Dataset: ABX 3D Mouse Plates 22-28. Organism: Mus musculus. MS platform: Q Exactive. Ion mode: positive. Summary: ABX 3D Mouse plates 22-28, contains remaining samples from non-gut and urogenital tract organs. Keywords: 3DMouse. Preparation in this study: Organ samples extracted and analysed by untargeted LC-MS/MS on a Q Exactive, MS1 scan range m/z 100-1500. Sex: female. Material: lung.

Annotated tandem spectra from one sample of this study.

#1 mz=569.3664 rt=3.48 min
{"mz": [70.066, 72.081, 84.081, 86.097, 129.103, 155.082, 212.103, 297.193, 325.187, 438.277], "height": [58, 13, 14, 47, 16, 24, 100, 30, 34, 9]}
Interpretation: C27H49N6O7+; most likely C27H48N6O7 as [M+H]+. No structure assigned.

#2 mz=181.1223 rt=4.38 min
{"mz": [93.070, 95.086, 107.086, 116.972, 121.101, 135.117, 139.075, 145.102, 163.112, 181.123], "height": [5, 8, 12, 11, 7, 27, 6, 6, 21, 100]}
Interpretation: Ion formula C11H17O2+; adduct and structure open. Possibly formed in the source.

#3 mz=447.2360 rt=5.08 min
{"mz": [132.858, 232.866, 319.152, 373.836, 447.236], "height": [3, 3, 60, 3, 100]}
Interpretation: Ion formula C23H36NaO7+; adduct and structure open.

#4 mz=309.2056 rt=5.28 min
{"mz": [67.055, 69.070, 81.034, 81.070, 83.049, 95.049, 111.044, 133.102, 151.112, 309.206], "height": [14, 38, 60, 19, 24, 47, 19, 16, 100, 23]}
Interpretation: Tentative composition C18H29O4+.

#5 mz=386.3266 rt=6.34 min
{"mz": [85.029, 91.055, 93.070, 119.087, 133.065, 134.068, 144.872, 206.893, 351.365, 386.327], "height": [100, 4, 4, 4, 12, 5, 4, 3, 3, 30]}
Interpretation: Ion formula C22H44NO4+; adduct and structure open.

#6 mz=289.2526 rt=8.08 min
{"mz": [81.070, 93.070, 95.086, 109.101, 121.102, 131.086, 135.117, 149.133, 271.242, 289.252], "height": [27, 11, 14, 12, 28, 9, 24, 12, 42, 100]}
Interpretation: Ion formula C20H33O+; adduct and structure open.

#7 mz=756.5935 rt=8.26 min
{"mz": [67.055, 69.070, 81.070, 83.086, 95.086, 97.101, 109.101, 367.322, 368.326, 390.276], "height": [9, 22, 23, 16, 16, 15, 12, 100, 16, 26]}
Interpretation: C43H83NO7P+; most likely C43H82NO7P as [M+H]+. No structure assigned.

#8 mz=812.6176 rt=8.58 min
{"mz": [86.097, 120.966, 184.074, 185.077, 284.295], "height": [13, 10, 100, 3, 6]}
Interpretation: Fragments are those of a phosphatidylcholine. Mass fits PC 38:3, C46H86NO8P, as [M+H]+.

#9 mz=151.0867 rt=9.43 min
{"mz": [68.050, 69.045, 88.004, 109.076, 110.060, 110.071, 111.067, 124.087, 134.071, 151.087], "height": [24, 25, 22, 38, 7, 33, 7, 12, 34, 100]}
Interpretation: C8H11N2O+; most likely C8H10N2O as [M+H]+. No structure assigned.
Chance of each structure for C8H10N2O [M+H]+: 4`-Aminoacetanilide, CC(=O)Nc1ccc(N)cc1: 0.26 | 3-Aminoacetanilide, CC(=O)Nc1cccc(N)c1: 0.08 | 2-Acetyl-3,5-dimethylpyrazine, CC(=O)c1ncc(C)nc1C: 0.05 | 2-Acetyl-3,6-dimethylpyrazine, CC(=O)c1nc(C)cnc1C: 0.04 | something else: 0.57

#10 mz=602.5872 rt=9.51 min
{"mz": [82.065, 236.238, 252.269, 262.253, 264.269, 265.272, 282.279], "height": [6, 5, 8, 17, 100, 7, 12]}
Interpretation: Fragments are those of a ceramide. Mass fits Cer 18:1;O2/22:1, C40H77NO3, as [M+H-H2O]+.

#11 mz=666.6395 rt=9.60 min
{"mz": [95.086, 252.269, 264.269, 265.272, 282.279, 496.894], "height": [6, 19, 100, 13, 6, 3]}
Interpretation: C42H84NO4+; most likely C42H83NO4 as [M+H]+. No structure assigned. Likely class: Sphingolipids.
